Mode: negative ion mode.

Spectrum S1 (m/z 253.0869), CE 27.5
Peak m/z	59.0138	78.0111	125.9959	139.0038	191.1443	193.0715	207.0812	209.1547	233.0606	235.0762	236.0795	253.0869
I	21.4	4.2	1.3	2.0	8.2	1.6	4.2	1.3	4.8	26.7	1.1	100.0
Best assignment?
Ion formula C16H13O3-; adduct and structure open.
Peak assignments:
  59.0138 C2H3O2-
  207.0812 C15H11O- (loss of CH2O2)
  235.0762 C16H11O2- (loss of H2O)
  253.0869 C16H13O3- (precursor)

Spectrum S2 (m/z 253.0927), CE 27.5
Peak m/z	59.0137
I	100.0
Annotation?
Ion formula C9H17O8-; adduct and structure open.
Peak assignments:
  59.0137 C2H3O2-

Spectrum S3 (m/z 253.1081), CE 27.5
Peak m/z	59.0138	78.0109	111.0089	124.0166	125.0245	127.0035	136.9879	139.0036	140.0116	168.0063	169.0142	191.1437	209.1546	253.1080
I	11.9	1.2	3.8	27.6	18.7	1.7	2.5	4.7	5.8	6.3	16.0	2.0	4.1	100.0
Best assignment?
C13H17O5-; most likely C13H18O5 as [M-H]-. No structure assigned.
Chance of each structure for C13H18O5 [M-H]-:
  Hexyl gallate, CCCCCCOC(=O)c1cc(O)c(O)c(O)c1, p=0.15
  something else, p=0.85
Peak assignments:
  59.0138 C2H3O2-
  111.0089 C5H3O3-
  124.0166 C6H4O3-•
  125.0245 C6H5O3-
  127.0035 C5H3O4-
  140.0116 C6H4O4-•
  168.0063 C7H4O5-•
  169.0142 C7H5O5- (loss of C6H12)
  253.1080 C13H17O5- (precursor)

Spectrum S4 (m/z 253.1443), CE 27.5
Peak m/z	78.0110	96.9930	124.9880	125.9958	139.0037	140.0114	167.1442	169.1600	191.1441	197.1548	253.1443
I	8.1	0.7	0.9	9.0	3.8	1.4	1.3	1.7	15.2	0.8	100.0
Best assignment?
Ion formula C14H21O4-; adduct and structure open.
Peak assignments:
  96.9930 C4HO3-
  167.1442 C11H19O- (loss of C3H2O3)
  169.1600 C11H21O- (loss of C3O3)
  191.1441 C13H19O- (loss of CH2O3)
  197.1548 C12H21O2- (loss of C2O2)
  253.1443 C14H21O4- (precursor)

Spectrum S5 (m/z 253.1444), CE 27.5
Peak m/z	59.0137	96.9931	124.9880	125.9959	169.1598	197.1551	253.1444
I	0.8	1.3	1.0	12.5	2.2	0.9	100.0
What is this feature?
Ion formula probably C14H21O4-.
Peak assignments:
  59.0137 C2H3O2-
  96.9931 C4HO3-
  169.1598 C11H21O- (loss of C3O3)
  197.1551 C12H21O2- (loss of C2O2)
  253.1444 C14H21O4- (precursor)

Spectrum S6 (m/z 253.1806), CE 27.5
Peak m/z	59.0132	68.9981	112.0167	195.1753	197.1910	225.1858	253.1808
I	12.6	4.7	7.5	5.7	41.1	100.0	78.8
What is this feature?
C15H25O3-; most likely C15H26O3 as [M-H]-. No structure assigned.
Chance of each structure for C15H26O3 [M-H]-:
  CCCCCCCCCCCC1=C(O)COC1=O (in silico), p=0.05
  CCCCCCCCCCCC1=C(O)C(=O)OC1 (in silico), p=0.03
  CCCCCCCCCCCC1C(=O)C(=O)C1O (in silico), p=0.03
  something else, p=0.89
Peak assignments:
  59.0132 C2H3O2-
  68.9981 C3HO2-
  195.1753 C13H23O- (loss of C2H2O2)
  197.1910 C13H25O- (loss of C2O2)
  225.1858 C14H25O2- (loss of CO)
  253.1808 C15H25O3- (precursor)

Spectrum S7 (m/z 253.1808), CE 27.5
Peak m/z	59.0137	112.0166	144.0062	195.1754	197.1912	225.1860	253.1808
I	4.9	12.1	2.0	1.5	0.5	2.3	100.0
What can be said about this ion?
Ion formula C15H25O3-; adduct and structure open.
Peak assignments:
  59.0137 C2H3O2-
  112.0166 C5H4O3-•
  195.1754 C13H23O- (loss of C2H2O2)
  197.1912 C13H25O- (loss of C2O2)
  225.1860 C14H25O2- (loss of CO)
  253.1808 C15H25O3- (precursor)

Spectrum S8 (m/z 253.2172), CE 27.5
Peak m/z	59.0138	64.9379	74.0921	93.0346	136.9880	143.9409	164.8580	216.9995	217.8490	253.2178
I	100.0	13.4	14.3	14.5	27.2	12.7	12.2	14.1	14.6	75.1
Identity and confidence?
C16H29O2-; most likely C16H30O2 as [M-H]-. No structure assigned.
Peak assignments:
  59.0138 C2H3O2-
  93.0346 C6H5O-
  253.2178 C16H29O2- (precursor)

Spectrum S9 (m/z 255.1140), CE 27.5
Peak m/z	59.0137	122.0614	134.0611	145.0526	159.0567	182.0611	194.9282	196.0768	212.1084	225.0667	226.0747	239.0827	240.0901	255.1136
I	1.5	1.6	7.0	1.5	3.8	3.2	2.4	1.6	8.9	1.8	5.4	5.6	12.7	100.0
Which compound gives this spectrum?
C15H15N2O2-; most likely C15H16N2O2 as [M-H]-. No structure assigned.
Peak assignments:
  59.0137 C2H3O2-
  122.0614 C7H8NO-
  134.0611 C8H8NO-
  145.0526 C9H7NO-•
  159.0567 C9H7N2O- (loss of C6H8O)
  182.0611 C12H8NO- (loss of C3H7NO)
  196.0768 C13H10NO- (loss of C2H5NO)
  212.1084 C14H14NO- (loss of HNCO)
  225.0667 C13H9N2O2- (loss of C2H6)
  226.0747 C13H10N2O2-•
  239.0827 C14H11N2O2- (loss of CH4)
  240.0901 C14H12N2O2-•
  255.1136 C15H15N2O2- (precursor)

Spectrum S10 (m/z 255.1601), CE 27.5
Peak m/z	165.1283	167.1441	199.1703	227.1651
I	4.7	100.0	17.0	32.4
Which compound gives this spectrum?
C14H23O4-; most likely C14H24O4 as [M-H]-. No structure assigned. Likely class: Fatty Acyls.
Peak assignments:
  165.1283 C11H17O- (loss of C3H6O3)
  167.1441 C11H19O- (loss of C3H4O3)
  199.1703 C12H23O2- (loss of C2O2)
  227.1651 C13H23O3- (loss of CO)

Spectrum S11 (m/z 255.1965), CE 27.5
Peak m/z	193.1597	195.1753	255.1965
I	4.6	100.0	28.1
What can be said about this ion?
Ion formula C15H27O3-; adduct and structure open.
Peak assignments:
  193.1597 C13H21O- (loss of C2H6O2)
  195.1753 C13H23O- (loss of C2H4O2)
  255.1965 C15H27O3- (precursor)

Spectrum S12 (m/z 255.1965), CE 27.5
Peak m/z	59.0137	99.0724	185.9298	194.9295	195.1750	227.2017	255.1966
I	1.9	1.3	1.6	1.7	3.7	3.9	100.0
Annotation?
Ion formula C15H27O3-; adduct and structure open.
Peak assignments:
  59.0137 C2H3O2-
  195.1750 C13H23O- (loss of C2H4O2)
  227.2017 C14H27O2- (loss of CO)
  255.1966 C15H27O3- (precursor)

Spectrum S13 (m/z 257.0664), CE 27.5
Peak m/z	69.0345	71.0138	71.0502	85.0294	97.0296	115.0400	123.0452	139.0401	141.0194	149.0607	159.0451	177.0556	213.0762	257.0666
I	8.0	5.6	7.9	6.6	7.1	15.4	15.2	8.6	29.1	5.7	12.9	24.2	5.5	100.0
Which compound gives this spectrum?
C11H13O7-; most likely C11H14O7 as [M-H]-. No structure assigned.
Peak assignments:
  69.0345 C4H5O-
  71.0138 C3H3O2-
  71.0502 C4H7O-
  85.0294 C4H5O2-
  97.0296 C5H5O2-
  115.0400 C5H7O3-
  123.0452 C7H7O2-
  139.0401 C7H7O3-
  141.0194 C6H5O4-
  149.0607 C9H9O2-
  159.0451 C10H7O2- (loss of CH6O5)
  177.0556 C10H9O3- (loss of CH4O4)
  213.0762 C10H13O5- (loss of CO2)
  257.0666 C11H13O7- (precursor)

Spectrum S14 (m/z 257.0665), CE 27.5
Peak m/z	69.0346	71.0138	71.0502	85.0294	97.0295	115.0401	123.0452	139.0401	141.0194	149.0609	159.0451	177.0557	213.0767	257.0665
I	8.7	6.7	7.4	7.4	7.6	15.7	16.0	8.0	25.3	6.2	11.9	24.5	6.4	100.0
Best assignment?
C11H13O7-; most likely C11H14O7 as [M-H]-. No structure assigned.
Peak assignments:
  69.0346 C4H5O-
  71.0138 C3H3O2-
  71.0502 C4H7O-
  85.0294 C4H5O2-
  97.0295 C5H5O2-
  115.0401 C5H7O3-
  123.0452 C7H7O2-
  139.0401 C7H7O3-
  141.0194 C6H5O4-
  149.0609 C9H9O2-
  159.0451 C10H7O2- (loss of CH6O5)
  177.0557 C10H9O3- (loss of CH4O4)
  213.0767 C10H13O5- (loss of CO2)
  257.0665 C11H13O7- (precursor)

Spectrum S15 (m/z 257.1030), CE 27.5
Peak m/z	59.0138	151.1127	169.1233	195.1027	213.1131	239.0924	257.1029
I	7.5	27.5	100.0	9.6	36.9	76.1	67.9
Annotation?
Ion formula C12H17O6-; adduct and structure open.
Peak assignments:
  59.0138 C2H3O2-
  151.1127 C10H15O-
  169.1233 C10H17O2- (loss of C2O4)
  195.1027 C11H15O3- (loss of CH2O3)
  213.1131 C11H17O4- (loss of CO2)
  239.0924 C12H15O5- (loss of H2O)
  257.1029 C12H17O6- (precursor)

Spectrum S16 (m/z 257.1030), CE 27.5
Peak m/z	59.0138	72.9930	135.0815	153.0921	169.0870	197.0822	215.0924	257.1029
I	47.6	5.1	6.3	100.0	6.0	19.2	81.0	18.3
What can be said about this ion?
Ion formula C12H17O6-; adduct and structure open.
Peak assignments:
  59.0138 C2H3O2-
  72.9930 C2HO3-
  135.0815 C9H11O-
  153.0921 C9H13O2-
  169.0870 C9H13O3- (loss of C3H4O3)
  197.0822 C10H13O4- (loss of C2H4O2)
  215.0924 C10H15O5- (loss of C2H2O)
  257.1029 C12H17O6- (precursor)

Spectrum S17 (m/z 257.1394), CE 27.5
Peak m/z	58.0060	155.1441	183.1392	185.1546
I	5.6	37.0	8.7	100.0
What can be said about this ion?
C13H21O5-; most likely C13H22O5 as [M-H]-. No structure assigned.
Chance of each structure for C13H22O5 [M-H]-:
  CC(C)C1CCC(C)C(C2(O)OC(=O)OC2O)C1, p=0.26
  CC1CCC(C(C)C)C(C2(O)OC(=O)OC2O)C1, p=0.21
  CC(C)C1CCC(C)(C2(O)OC(=O)OC2O)CC1, p=0.08
  something else, p=0.45
Peak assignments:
  155.1441 C10H19O-
  183.1392 C11H19O2- (loss of C2H2O3)
  185.1546 C11H21O2- (loss of C2O3)

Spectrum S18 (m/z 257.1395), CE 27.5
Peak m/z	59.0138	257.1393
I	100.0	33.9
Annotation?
C13H21O5-; most likely C13H22O5 as [M-H]-. No structure assigned.
Peak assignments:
  59.0138 C2H3O2-
  257.1393 C13H21O5- (precursor)

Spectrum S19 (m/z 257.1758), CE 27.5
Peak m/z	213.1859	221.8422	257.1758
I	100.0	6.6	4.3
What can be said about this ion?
C14H25O4-; most likely C14H26O4 as [M-H]-. No structure assigned.
Peak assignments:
  213.1859 C13H25O2- (loss of CO2)
  257.1758 C14H25O4- (precursor)

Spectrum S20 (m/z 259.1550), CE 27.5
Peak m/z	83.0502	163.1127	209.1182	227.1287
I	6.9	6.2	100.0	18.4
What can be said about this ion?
C13H23O5-; most likely C13H24O5 as [M-H]-. No structure assigned.
Peak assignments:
  83.0502 C5H7O-
  163.1127 C11H15O- (loss of C2H8O4)
  209.1182 C12H17O3- (loss of CH6O2)
  227.1287 C12H19O4- (loss of CH4O)

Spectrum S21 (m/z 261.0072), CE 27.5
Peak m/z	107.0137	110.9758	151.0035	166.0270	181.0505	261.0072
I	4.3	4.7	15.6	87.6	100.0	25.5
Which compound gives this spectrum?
C9H9O7S-; most likely C9H10O7S as [M-H]-. No structure assigned.
Chance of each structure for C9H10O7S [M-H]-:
  methyl vanillate sulfate, COC(=O)c1ccc(OS(=O)(=O)O)c(OC)c1, p=0.22
  COc1cc(C(C)=O)cc(O)c1OS(=O)(=O)O (in silico), p=0.04
  something else, p=0.74
Peak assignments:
  110.9758 CH3O4S-
  166.0270 C8H6O4-•
  181.0505 C9H9O4- (loss of SO3)
  261.0072 C9H9O7S- (precursor)

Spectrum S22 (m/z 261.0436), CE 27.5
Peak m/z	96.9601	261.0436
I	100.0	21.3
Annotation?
C10H13O6S-; most likely C10H14O6S as [M-H]-. No structure assigned.
Peak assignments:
  96.9601 HO4S-
  261.0436 C10H13O6S- (precursor)

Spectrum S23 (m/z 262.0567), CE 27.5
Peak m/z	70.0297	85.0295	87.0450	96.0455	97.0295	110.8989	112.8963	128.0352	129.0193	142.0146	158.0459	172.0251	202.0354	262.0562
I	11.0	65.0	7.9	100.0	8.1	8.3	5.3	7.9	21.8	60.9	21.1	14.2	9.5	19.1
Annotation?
C9H12NO8-; most likely C9H13NO8 as [M-H]-. No structure assigned.
Chance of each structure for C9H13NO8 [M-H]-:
  Ascorbalamic acid, O=C(O)C1CC(O)(C2(O)OCC(O)C2O)C(=O)N1, p=0.27
  O=C1NC(=O)C(C2OC(CO)C(O)C(O)C2O)O1, p=0.05
  something else, p=0.68
Peak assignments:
  70.0297 C3H4NO-
  85.0295 C4H5O2-
  87.0450 C4H7O2-
  96.0455 C5H6NO-
  97.0295 C5H5O2-
  128.0352 C5H6NO3-
  129.0193 C5H5O4-
  142.0146 C5H4NO4-
  158.0459 C6H8NO4-
  172.0251 C6H6NO5- (loss of C3H6O3)
  202.0354 C7H8NO6- (loss of C2H4O2)
  262.0562 C9H12NO8- (precursor)

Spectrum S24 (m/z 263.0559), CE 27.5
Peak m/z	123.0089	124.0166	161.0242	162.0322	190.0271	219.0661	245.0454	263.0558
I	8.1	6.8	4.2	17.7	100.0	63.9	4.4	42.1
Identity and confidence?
Ion formula C13H11O6-; adduct and structure open.
Peak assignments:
  161.0242 C9H5O3-
  162.0322 C9H6O3-•
  190.0271 C10H6O4-•
  219.0661 C12H11O4- (loss of CO2)
  245.0454 C13H9O5- (loss of H2O)
  263.0558 C13H11O6- (precursor)

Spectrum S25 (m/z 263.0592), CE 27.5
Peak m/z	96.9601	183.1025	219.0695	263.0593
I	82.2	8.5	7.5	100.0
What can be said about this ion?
Ion formula C10H15O6S-; adduct and structure open.
Peak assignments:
  96.9601 HO4S-
  183.1025 C10H15O3- (loss of SO3)
  219.0695 C9H15O4S- (loss of CO2)
  263.0593 C10H15O6S- (precursor)

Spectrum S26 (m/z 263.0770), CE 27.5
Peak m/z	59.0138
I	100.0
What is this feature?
C10H15O8-; most likely C10H16O8 as [M-H]-. No structure assigned.
Peak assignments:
  59.0138 C2H3O2-

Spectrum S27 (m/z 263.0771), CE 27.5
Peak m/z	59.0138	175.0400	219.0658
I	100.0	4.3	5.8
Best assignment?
C10H15O8-; most likely C10H16O8 as [M-H]-. No structure assigned.
Peak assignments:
  59.0138 C2H3O2-

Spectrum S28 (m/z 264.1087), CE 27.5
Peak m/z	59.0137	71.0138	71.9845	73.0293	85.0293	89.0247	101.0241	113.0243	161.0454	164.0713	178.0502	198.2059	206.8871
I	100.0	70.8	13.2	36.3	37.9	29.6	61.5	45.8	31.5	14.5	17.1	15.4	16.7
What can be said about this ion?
Ion formula probably C10H18NO7-.
Peak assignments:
  59.0137 C2H3O2-
  71.0138 C3H3O2-
  73.0293 C3H5O2-
  85.0293 C4H5O2-
  89.0247 C3H5O3-
  101.0241 C4H5O3-
  113.0243 C5H5O3-
  161.0454 C6H9O5-
  164.0713 C9H10NO2-
  178.0502 C9H8NO3- (loss of CH10O4)

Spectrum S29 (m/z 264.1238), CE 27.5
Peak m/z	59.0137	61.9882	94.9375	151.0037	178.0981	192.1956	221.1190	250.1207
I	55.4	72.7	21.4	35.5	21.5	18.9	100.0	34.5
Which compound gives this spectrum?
Ion formula probably C14H18NO4-.
Peak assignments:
  59.0137 C2H3O2-
  221.1190 C13H17O3- (loss of HNCO)

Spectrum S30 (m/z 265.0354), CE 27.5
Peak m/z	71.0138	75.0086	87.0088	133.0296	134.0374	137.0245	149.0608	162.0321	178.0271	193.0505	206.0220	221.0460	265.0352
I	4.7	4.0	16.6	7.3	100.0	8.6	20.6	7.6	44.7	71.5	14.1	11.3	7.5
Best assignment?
C12H9O7-; most likely C12H10O7 as [M-H]-. No structure assigned.
Peak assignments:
  71.0138 C3H3O2-
  75.0086 C2H3O3-
  87.0088 C3H3O3-
  133.0296 C8H5O2-
  134.0374 C8H6O2-•
  137.0245 C7H5O3-
  149.0608 C9H9O2-
  178.0271 C9H6O4-•
  193.0505 C10H9O4- (loss of C2O3)
  206.0220 C10H6O5-•
  221.0460 C11H9O5- (loss of CO2)
  265.0352 C12H9O7- (precursor)

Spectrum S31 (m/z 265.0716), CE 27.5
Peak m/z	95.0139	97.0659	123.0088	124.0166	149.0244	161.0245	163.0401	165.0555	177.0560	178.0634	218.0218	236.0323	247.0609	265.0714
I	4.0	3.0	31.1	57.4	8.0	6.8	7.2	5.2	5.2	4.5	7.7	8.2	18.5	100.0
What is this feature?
Ion formula C13H13O6-; adduct and structure open.
Peak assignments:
  95.0139 C5H3O2-
  97.0659 C6H9O-
  124.0166 C6H4O3-•
  149.0244 C8H5O3-
  161.0245 C9H5O3-
  163.0401 C9H7O3-
  165.0555 C9H9O3-
  177.0560 C10H9O3- (loss of C3H4O3)
  218.0218 C11H6O5-•
  236.0323 C11H8O6-•
  247.0609 C13H11O5- (loss of H2O)
  265.0714 C13H13O6- (precursor)

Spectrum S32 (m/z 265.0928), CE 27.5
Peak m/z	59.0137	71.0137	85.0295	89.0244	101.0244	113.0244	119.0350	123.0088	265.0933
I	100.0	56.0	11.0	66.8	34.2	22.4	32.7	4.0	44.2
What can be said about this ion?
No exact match. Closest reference: 2-methylidene-4-[(2R,3R,4S,5S,6R)-3,4,5-trihydroxy-6-(hydroxymethyl)oxan-2-yl]oxybutanoic acid, C=C(CCOC1OC(CO)C(O)C(O)C1O)C(=O)O ([M-H]- 277.0929), shifted by -12.0000 (-C). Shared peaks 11, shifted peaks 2. Likely C10H18O8, observed as [M-H]-.
Peak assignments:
  59.0137 C2H3O2-
  71.0137 C3H3O2-
  85.0295 C4H5O2-
  89.0244 C3H5O3-
  101.0244 C4H5O3-
  113.0244 C5H5O3-
  119.0350 C4H7O4-
  265.0933 C10H17O8- (precursor)

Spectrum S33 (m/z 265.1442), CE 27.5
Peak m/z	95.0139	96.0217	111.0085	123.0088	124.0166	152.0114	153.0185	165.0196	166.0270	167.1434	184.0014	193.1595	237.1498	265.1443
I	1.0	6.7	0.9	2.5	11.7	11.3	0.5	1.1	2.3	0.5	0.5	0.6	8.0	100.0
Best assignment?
Ion formula C15H21O4-; adduct and structure open.
Peak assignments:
  95.0139 C5H3O2-
  96.0217 C5H4O2-•
  111.0085 C5H3O3-
  124.0166 C6H4O3-•
  152.0114 C7H4O4-•
  153.0185 C7H5O4-
  165.0196 C8H5O4-
  166.0270 C8H6O4-•
  167.1434 C11H19O- (loss of C4H2O3)
  193.1595 C13H21O- (loss of C2O3)
  237.1498 C14H21O3- (loss of CO)
  265.1443 C15H21O4- (precursor)

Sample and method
Source given for the study: Ardisia japonica
Acquired on: Q Exactive
Study: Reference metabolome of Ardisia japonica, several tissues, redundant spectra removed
